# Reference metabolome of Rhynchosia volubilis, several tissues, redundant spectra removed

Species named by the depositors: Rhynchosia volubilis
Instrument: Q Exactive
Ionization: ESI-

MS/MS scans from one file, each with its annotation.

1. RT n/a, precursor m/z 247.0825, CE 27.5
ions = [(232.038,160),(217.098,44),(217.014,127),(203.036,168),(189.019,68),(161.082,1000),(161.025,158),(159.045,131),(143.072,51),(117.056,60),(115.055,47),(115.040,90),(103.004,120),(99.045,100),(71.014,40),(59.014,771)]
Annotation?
C10H15O7-; most likely C10H16O7 as [M-H]-. No structure assigned.
Fragment ions: 59.014: C2H3O2-; 71.014: C3H3O2-; 99.045: C5H7O2-; 103.004: C3H3O4-; 115.040: C5H7O3-; 115.055: C9H7-; 117.056: C5H9O3-; 143.072: C7H11O3-; 161.025: C9H5O3- (loss of CH10O4); 161.082: C7H13O4- (loss of C3H2O3)

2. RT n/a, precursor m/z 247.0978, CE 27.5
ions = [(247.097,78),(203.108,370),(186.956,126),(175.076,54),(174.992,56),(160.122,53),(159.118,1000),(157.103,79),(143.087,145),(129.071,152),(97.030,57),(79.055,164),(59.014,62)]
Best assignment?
C14H15O4-; most likely C14H16O4 as [M-H]-. No structure assigned.
Fragment ions: 59.014: C2H3O2-; 79.055: C6H7-; 97.030: C5H5O2-; 129.071: C10H9-; 143.087: C11H11-; 157.103: C12H13- (loss of C2H2O4); 159.118: C12H15- (loss of C2O4); 175.076: C11H11O2- (loss of C3H4O2); 203.108: C13H15O2- (loss of CO2); 247.097: precursor
Candidates for C14H16O4 [M-H]-, with the chance of each: Mycorradicin, CC(C=CC(=O)O)=CC=CC=C(C)C=CC(=O)O: 13%; Dykellic acid, C=C1C=C(CCC(=O)O)C(=O)OC1C=CC=CC: 8%; Gelastatin B, CC=CC=CC=C1C=C(CCC(=O)O)C(=O)OC1: 4%; not listed: 75%

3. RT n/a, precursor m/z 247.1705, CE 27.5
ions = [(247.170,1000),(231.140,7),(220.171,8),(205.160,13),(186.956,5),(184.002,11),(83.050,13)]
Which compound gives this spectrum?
The ion is C16H23O2-.
Fragment ions: 83.050: C5H7O-; 205.160: C14H21O- (loss of C2H2O); 231.140: C15H19O2- (loss of CH4); 247.170: precursor

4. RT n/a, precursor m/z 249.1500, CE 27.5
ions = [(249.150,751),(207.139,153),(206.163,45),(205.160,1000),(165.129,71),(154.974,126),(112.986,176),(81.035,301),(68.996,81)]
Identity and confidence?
C15H21O3-; most likely C15H22O3 as [M-H]-. No structure assigned.
Fragment ions: 81.035: C5H5O-; 165.129: C11H17O- (loss of C4H4O2); 205.160: C14H21O- (loss of CO2); 207.139: C13H19O2- (loss of C2H2O); 249.150: precursor
Candidates for C15H22O3 [M-H]-, with the chance of each: CC1CCC2C(C(=O)O)=CC3(O)CC(C)(C)CC123: 7%; 3,5-Di-Tert-Butyl-4-Hydroxybenzoic Acid, CC(C)(C)c1cc(C(=O)O)cc(C(C)(C)C)c1O: 3%; not listed: 90%

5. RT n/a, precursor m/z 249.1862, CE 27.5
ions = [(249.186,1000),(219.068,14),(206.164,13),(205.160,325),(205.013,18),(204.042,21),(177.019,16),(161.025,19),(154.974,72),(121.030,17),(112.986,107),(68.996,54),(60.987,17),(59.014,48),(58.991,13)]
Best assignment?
C16H25O2-; most likely C16H26O2 as [M-H]-. No structure assigned.
Fragment ions: 59.014: C2H3O2-; 121.030: C7H5O2-; 205.160: C14H21O- (loss of C2H4O); 249.186: precursor

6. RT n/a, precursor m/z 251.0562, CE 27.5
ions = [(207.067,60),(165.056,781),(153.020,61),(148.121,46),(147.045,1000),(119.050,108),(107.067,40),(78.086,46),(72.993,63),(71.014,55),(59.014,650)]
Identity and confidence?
C12H11O6-; most likely C12H12O6 as [M-H]-. No structure assigned.
Fragment ions: 59.014: C2H3O2-; 71.014: C3H3O2-; 72.993: C2HO3-; 119.050: C8H7O-; 147.045: C9H7O2-; 153.020: C7H5O4- (loss of C5H6O2); 165.056: C9H9O3- (loss of C3H2O3); 207.067: C11H11O4- (loss of CO2)

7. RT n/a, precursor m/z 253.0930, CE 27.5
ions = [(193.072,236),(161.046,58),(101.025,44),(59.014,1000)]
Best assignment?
The ion is C9H17O8-.
Fragment ions: 59.014: C2H3O2-; 101.025: C4H5O3-; 161.046: C6H9O5- (loss of C3H8O3); 193.072: C7H13O6- (loss of C2H4O2)

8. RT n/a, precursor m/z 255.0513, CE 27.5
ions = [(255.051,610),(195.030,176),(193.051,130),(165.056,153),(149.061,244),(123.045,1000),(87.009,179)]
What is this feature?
The ion is C11H11O7-. Likely class: Phenylpropanoic acids.
Fragment ions: 87.009: C3H3O3-; 123.045: C7H7O2-; 149.061: C9H9O2-; 165.056: C9H9O3- (loss of C2H2O4); 193.051: C10H9O4- (loss of CH2O3); 195.030: C9H7O5- (loss of C2H4O2); 255.051: precursor

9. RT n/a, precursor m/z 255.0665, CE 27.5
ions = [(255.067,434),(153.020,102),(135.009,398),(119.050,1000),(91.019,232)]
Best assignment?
Liquiritigenin, C15H12O4, [M-H]-, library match (level 2). SMILES O=C1CC(c2ccc(O)cc2)Oc2cc(O)ccc21 Ambiguous: isoliquiritigenin (O=C(C=Cc1ccc(O)cc1)c1ccc(O)cc1O) fits too. (Phenylpropanoids and polyketides / Flavonoids).
Fragment ions: 119.050: C8H7O-; 153.020: C7H5O4-; 255.067: precursor

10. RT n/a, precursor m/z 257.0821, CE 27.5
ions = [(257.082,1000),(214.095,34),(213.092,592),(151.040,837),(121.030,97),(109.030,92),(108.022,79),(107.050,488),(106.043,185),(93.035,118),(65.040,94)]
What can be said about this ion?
C15H13O4-; most likely C15H14O4 as [M-H]-. No structure assigned.
Fragment ions: 65.040: C5H5-; 93.035: C6H5O-; 106.043: C7H6O-•; 107.050: C7H7O-; 109.030: C6H5O2-; 121.030: C7H5O2-; 151.040: C8H7O3-; 213.092: C14H13O2- (loss of CO2); 257.082: precursor

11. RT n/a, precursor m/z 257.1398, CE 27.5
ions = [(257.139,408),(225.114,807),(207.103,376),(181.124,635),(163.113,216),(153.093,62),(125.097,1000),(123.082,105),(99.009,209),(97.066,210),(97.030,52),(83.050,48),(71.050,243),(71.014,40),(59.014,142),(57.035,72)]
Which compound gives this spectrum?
C13H21O5-; most likely C13H22O5 as [M-H]-. No structure assigned. Likely class: Keto acids and derivatives.
Fragment ions: 57.035: C3H5O-; 59.014: C2H3O2-; 71.014: C3H3O2-; 71.050: C4H7O-; 83.050: C5H7O-; 97.030: C5H5O2-; 97.066: C6H9O-; 99.009: C4H3O3-; 123.082: C8H11O-; 125.097: C8H13O-; 153.093: C9H13O2-; 163.113: C11H15O- (loss of C2H6O4); 181.124: C11H17O2- (loss of C2H4O3); 207.103: C12H15O3- (loss of CH6O2); 225.114: C12H17O4- (loss of CH4O); 257.139: precursor
Candidates for C13H22O5 [M-H]-, with the chance of each: COC(=O)CCCCCCCC(=O)CCC(=O)O (in silico): 19%; not listed: 81%

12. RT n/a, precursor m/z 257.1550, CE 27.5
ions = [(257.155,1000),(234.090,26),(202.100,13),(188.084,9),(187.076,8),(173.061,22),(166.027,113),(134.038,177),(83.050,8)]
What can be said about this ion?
C17H21O2-; most likely C17H22O2 as [M-H]-. No structure assigned. Likely class: Prenol lipids.
Fragment ions: 83.050: C5H7O-; 134.038: C8H6O2-•; 173.061: C11H9O2- (loss of C6H12); 187.076: C12H11O2- (loss of C5H10); 257.155: precursor
Candidates for C17H22O2 [M-H]-, with the chance of each: 3-[(2E)-3,7-dimethylocta-2,6-dienyl]-4-hydroxybenzaldehyde, CC(C)=CCCC(C)=CCc1cc(C=O)ccc1O (in silico): 12%; not listed: 88%

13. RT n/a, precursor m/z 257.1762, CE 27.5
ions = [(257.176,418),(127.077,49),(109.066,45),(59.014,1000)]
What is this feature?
The ion is C14H25O4-.
Fragment ions: 59.014: C2H3O2-; 109.066: C7H9O-; 127.077: C7H11O2-; 257.176: precursor

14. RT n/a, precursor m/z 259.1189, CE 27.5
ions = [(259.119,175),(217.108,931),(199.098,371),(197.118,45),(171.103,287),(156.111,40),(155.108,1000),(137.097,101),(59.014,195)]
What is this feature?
The ion is C12H19O6-.
Fragment ions: 59.014: C2H3O2-; 137.097: C9H13O-; 155.108: C9H15O2-; 171.103: C9H15O3- (loss of C3H4O3); 197.118: C11H17O3- (loss of CH2O3); 199.098: C10H15O4- (loss of C2H4O2); 217.108: C10H17O5- (loss of C2H2O); 259.119: precursor

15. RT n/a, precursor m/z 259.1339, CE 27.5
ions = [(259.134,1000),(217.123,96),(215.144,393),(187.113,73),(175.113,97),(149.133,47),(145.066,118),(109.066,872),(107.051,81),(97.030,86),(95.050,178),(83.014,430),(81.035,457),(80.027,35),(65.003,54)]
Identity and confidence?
C16H19O3-; most likely C16H20O3 as [M-H]-. No structure assigned.
Fragment ions: 65.003: C4HO-; 81.035: C5H5O-; 83.014: C4H3O2-; 95.050: C6H7O-; 97.030: C5H5O2-; 107.051: C7H7O-; 109.066: C7H9O-; 145.066: C10H9O-; 175.113: C12H15O- (loss of C4H4O2); 187.113: C13H15O- (loss of C3H4O2); 215.144: C15H19O- (loss of CO2); 217.123: C14H17O2- (loss of C2H2O); 259.134: precursor
Candidates for C16H20O3 [M-H]-, with the chance of each: CCCC=CC=CC=CCCc1cc(O)cc(=O)o1 (in silico): 12%; not listed: 88%

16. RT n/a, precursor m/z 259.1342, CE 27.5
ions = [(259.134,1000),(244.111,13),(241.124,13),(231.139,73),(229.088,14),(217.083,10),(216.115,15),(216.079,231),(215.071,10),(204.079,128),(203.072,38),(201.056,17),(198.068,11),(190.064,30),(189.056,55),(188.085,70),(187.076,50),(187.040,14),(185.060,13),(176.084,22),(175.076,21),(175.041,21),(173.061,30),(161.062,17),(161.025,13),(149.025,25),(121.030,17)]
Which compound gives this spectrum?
C16H19O3-; most likely C16H20O3 as [M-H]-. No structure assigned.
Fragment ions: 121.030: C7H5O2-; 149.025: C8H5O3-; 161.025: C9H5O3- (loss of C7H14); 161.062: C10H9O2- (loss of C6H10O); 173.061: C11H9O2- (loss of C5H10O); 175.041: C10H7O3- (loss of C6H12); 175.076: C11H11O2- (loss of C5H8O); 185.060: C12H9O2- (loss of C4H10O); 187.040: C11H7O3- (loss of C5H12); 187.076: C12H11O2- (loss of C4H8O); 188.085: C12H12O2-•; 189.056: C11H9O3- (loss of C5H10); 190.064: C11H10O3-•; 201.056: C12H9O3- (loss of C4H10); 203.072: C12H11O3- (loss of C4H8); 204.079: C12H12O3-•; 216.079: C13H12O3-•; 229.088: C14H13O3- (loss of C2H6); 231.139: C15H19O2- (loss of CO); 241.124: C16H17O2- (loss of H2O); 259.134: precursor
Candidates for C16H20O3 [M-H]-, with the chance of each: Chaetophenol B, CC(C)=CCc1c(O)c(C)c(O)c2c1C=C(C)OC2: 7%; Pestaloficiol J, CC(C)=CCc1cc(O)cc2c1OC(C)(C)CC2=O: 5%; CC(C)=CCc1cc2c(cc1O)C(=O)CC(C)(C)O2: 4%; not listed: 84%

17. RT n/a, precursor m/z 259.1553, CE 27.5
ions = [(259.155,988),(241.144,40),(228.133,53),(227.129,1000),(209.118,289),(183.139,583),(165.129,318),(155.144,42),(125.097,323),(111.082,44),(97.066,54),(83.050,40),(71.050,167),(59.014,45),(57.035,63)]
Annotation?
C13H23O5-; most likely C13H24O5 as [M-H]-. No structure assigned.
Fragment ions: 57.035: C3H5O-; 59.014: C2H3O2-; 71.050: C4H7O-; 83.050: C5H7O-; 97.066: C6H9O-; 111.082: C7H11O-; 125.097: C8H13O-; 155.144: C10H19O-; 165.129: C11H17O- (loss of C2H6O4); 183.139: C11H19O2- (loss of C2H4O3); 209.118: C12H17O3- (loss of CH6O2); 227.129: C12H19O4- (loss of CH4O); 259.155: precursor
Candidates for C13H24O5 [M-H]-, with the chance of each: 3-methoxydodecanedioic acid, COC(CCCCCCCCC(=O)O)CC(=O)O: 12%; COC(=O)CCCCCCCC(O)CCC(=O)O (in silico): 3%; not listed: 85%

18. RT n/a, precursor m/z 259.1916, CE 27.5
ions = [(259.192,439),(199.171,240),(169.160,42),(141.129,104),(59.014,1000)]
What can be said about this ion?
The ion is C14H27O4-.
Fragment ions: 59.014: C2H3O2-; 141.129: C9H17O-; 169.160: C11H21O- (loss of C3H6O3); 199.171: C12H23O2- (loss of C2H4O2); 259.192: precursor

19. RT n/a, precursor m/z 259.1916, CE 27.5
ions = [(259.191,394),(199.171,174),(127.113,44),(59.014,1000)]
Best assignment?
The ion is C14H27O4-.
Fragment ions: 59.014: C2H3O2-; 127.113: C8H15O-; 199.171: C12H23O2- (loss of C2H4O2); 259.191: precursor

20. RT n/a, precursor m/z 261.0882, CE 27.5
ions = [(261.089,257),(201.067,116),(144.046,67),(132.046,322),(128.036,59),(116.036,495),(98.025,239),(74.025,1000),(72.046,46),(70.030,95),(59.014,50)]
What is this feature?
The ion is C13H13N2O4-.
Fragment ions: 59.014: C2H3O2-; 70.030: C3H4NO-; 72.046: C3H6NO-; 74.025: C2H4NO2-; 98.025: C4H4NO2-; 116.036: C4H6NO3-; 128.036: C5H6NO3-; 132.046: C8H6NO-; 144.046: C9H6NO-; 201.067: C11H9N2O2- (loss of C2H4O2); 261.089: precursor

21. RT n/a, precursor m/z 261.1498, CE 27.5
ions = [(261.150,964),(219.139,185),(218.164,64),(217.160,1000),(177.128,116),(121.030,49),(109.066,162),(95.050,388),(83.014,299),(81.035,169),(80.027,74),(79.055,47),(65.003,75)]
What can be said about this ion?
C16H21O3-; most likely C16H22O3 as [M-H]-. No structure assigned.
Fragment ions: 65.003: C4HO-; 79.055: C6H7-; 81.035: C5H5O-; 83.014: C4H3O2-; 95.050: C6H7O-; 109.066: C7H9O-; 121.030: C7H5O2-; 177.128: C12H17O- (loss of C4H4O2); 217.160: C15H21O- (loss of CO2); 219.139: C14H19O2- (loss of C2H2O); 261.150: precursor
Candidates for C16H22O3 [M-H]-, with the chance of each: CCCCCC=CC=CCCc1cc(O)cc(=O)o1 (in silico): 17%; CC1=CC(c2c(O)cc(O)cc2O)C(C(C)C)CC1: 4%; not listed: 79%

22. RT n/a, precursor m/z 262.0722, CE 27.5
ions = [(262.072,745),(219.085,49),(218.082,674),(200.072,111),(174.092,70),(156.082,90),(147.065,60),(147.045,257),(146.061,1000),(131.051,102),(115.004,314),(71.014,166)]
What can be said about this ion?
The ion is C13H12NO5-. Likely class: Carboxylic acids and derivatives.
Fragment ions: 71.014: C3H3O2-; 115.004: C4H3O4-; 131.051: C9H7O-; 146.061: C9H8NO-; 147.045: C9H7O2-; 156.082: C11H10N-; 174.092: C11H12NO- (loss of C2O4); 200.072: C12H10NO2- (loss of CH2O3); 218.082: C12H12NO3- (loss of CO2); 262.072: precursor
